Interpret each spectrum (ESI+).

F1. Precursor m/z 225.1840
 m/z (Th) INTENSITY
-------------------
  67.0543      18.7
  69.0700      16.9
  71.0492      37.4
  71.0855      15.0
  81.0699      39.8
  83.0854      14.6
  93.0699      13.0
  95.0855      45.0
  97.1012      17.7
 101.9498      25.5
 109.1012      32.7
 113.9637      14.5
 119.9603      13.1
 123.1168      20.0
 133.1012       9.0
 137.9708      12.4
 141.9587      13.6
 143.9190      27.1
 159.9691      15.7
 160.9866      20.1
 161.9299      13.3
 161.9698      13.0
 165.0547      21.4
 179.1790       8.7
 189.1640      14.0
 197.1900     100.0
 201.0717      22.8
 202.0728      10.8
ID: Composition C14H25O2+; not identified further. Estimated probability 0.93. Observed at 5.5 min.
Annotated peaks: 67.0543: C5H7+; 69.0700: C5H9+; 71.0492: C4H7O+; 71.0855: C5H11+; 81.0699: C6H9+; 83.0854: C6H11+; 93.0699: C7H9+; 95.0855: C7H11+; 97.1012: C7H13+; 109.1012: C8H13+; 123.1168: C9H15+; 179.1790: C13H23+ (CH2O2 lost); 189.1640: C14H21+ (2 H2O lost); 197.1900: C13H25O+ (CO lost)

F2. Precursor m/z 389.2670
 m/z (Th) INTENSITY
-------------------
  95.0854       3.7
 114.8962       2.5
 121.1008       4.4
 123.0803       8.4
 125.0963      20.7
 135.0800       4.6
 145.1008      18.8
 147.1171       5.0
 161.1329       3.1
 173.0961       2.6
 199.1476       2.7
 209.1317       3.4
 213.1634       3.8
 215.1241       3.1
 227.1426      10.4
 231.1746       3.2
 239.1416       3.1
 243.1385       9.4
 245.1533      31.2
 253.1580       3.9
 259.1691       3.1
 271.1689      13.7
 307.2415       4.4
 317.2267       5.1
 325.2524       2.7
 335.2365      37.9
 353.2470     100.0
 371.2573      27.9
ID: Composition C24H37O4+; not identified further. Likely class: Steroids and steroid derivatives. Estimated probability 1.00. Observed at 5.5 min.
Annotated peaks: 121.1008: C9H13+; 123.0803: C8H11O+; 125.0963: C8H13O+; 135.0800: C9H11O+; 145.1008: C11H13+; 147.1171: C11H15+; 227.1426: C16H19O+; 243.1385: C16H19O2+; 245.1533: C16H21O2+; 271.1689: C18H23O2+; 307.2415: C23H31+ (CH6O4 lost); 317.2267: C24H29+ (H8O4 lost); 335.2365: C24H31O+ (3 H2O lost); 353.2470: C24H33O2+ (2 H2O lost); 371.2573: C24H35O3+ (H2O lost)

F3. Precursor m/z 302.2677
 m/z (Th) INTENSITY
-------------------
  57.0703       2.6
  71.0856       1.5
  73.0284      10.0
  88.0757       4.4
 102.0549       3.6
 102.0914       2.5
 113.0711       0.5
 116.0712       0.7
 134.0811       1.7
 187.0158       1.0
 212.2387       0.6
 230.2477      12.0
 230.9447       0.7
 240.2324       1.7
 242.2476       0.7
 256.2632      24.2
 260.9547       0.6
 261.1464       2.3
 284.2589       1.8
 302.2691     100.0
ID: Likely formula C17H35NO3 ([M+H]+, ion C17H36NO3+). Estimated probability 0.73. Observed at 5.5 min.
Annotated peaks: 57.0703: C4H9+; 71.0856: C5H11+; 73.0284: C3H5O2+; 88.0757: C4H10NO+; 102.0549: C4H8NO2+; 102.0914: C5H12NO+; 134.0811: C5H12NO3+; 230.2477: C14H32NO+ (C3H4O2 lost); 240.2324: C15H30NO+ (C2H6O2 lost); 256.2632: C16H34NO+ (CH2O2 lost); 284.2589: C17H34NO2+ (H2O lost); 302.2691: precursor

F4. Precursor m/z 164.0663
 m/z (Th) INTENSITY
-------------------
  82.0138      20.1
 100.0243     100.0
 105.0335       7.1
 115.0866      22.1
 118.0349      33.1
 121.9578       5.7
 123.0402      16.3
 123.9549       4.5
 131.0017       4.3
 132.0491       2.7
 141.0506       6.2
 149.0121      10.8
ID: No annotation. Observed at 5.5 min.

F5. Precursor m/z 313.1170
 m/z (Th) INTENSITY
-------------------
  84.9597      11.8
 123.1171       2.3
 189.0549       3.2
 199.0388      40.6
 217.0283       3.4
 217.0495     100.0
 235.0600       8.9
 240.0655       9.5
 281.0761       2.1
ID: C17H17N2O4+ fits the precursor and fragments; [M+H]+ of C17H16N2O4. Structure not assigned. Observed at 5.5 min.
Annotated peaks: 199.0388: C12H7O3+; 217.0495: C12H9O4+ (C5H8N2 lost); 240.0655: C14H10NO3+ (C3H7NO lost)

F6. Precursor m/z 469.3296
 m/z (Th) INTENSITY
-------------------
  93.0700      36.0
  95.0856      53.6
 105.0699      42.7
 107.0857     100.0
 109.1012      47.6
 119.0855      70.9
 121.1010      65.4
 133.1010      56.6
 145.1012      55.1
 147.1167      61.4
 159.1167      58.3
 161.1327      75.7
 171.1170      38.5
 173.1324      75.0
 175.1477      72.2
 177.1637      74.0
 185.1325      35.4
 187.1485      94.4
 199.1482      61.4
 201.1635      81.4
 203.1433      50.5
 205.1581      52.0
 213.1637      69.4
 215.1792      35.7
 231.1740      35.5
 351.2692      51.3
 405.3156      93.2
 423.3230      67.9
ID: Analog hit: Asiatic Acid | CC1CCC2(C(=O)O)CCC3(C)C(=CCC4C5(C)CC(O)C(O)C(C)(CO)C5CCC43C)C2C1C | [M+H-H2O]+ | delta -2.0157 | -H2. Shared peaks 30, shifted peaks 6. That gives C30H45O4+. The formula is firmer than the structure. Observed at 5.6 min.
Annotated peaks: 93.0700: C7H9+; 95.0856: C7H11+; 105.0699: C8H9+; 107.0857: C8H11+; 109.1012: C8H13+; 119.0855: C9H11+; 121.1010: C9H13+; 133.1010: C10H13+; 145.1012: C11H13+; 147.1167: C11H15+; 159.1167: C12H15+; 161.1327: C12H17+; 171.1170: C13H15+; 173.1324: C13H17+; 175.1477: C13H19+; 177.1637: C13H21+; 185.1325: C14H17+; 187.1485: C14H19+; 199.1482: C15H19+; 201.1635: C15H21+; 203.1433: C14H19O+; 205.1581: C14H21O+; 213.1637: C16H21+; 215.1792: C16H23+; 405.3156: C29H41O+ (CH2O2 + H2O lost)

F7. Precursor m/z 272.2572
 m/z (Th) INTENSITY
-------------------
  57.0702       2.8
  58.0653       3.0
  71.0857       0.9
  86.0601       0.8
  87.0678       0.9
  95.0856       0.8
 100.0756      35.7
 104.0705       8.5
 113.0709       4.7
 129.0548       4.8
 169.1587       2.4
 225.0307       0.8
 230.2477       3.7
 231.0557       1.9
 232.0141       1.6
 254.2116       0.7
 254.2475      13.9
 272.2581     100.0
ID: Likely formula C16H33NO2 ([M+H]+, ion C16H34NO2+). Estimated probability 0.91. Observed at 5.6 min.
Annotated peaks: 57.0702: C4H9+; 58.0653: C3H8N+; 100.0756: C5H10NO+; 104.0705: C4H10NO2+; 169.1587: C11H21O+; 230.2477: C14H32NO+ (C2H2O lost); 254.2475: C16H32NO+ (H2O lost); 272.2581: precursor
Structure candidates for C16H33NO2 [M+H]+, most likely first: 4-dodecyl-4-oxidomorpholin-4-ium, CCCCCCCCCCCC[N+]1([O-])CCOCC1, p=23%; not listed, p=77%

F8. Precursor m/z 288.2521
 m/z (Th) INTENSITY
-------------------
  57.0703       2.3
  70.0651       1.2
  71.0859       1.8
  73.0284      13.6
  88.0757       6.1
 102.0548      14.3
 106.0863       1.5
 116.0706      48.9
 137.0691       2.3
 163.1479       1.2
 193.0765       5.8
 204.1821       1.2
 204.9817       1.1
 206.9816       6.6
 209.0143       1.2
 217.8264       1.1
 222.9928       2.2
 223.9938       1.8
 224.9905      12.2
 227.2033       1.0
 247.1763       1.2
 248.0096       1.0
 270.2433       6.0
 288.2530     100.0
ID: Likely formula C16H33NO3 ([M+H]+, ion C16H34NO3+). Likely class: Carboxylic acids and derivatives. Estimated probability 0.92. Observed at 5.6 min.
Annotated peaks: 57.0703: C4H9+; 73.0284: C3H5O2+; 88.0757: C4H10NO+; 102.0548: C4H8NO2+; 116.0706: C5H10NO2+; 270.2433: C16H32NO2+ (H2O lost); 288.2530: precursor
Structure candidates for C16H33NO3 [M+H]+, most likely first: 2-(dodecylamino)-3-hydroxybutanoic acid, CCCCCCCCCCCCNC(C(=O)O)C(C)O, p=11%; Lauryl diethanolamide, CCCCCCCCCCCC(=O)N(CCO)CCO, p=8%; not listed, p=81%

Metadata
Organism or sample type: Gorilla gorilla
Acquired on: Q Exactive
Extract: 50% methanol
Material: feces
Method: LC-MS/MS, Q Exactive, DDA
Study: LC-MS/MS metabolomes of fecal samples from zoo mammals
Tags: Feces
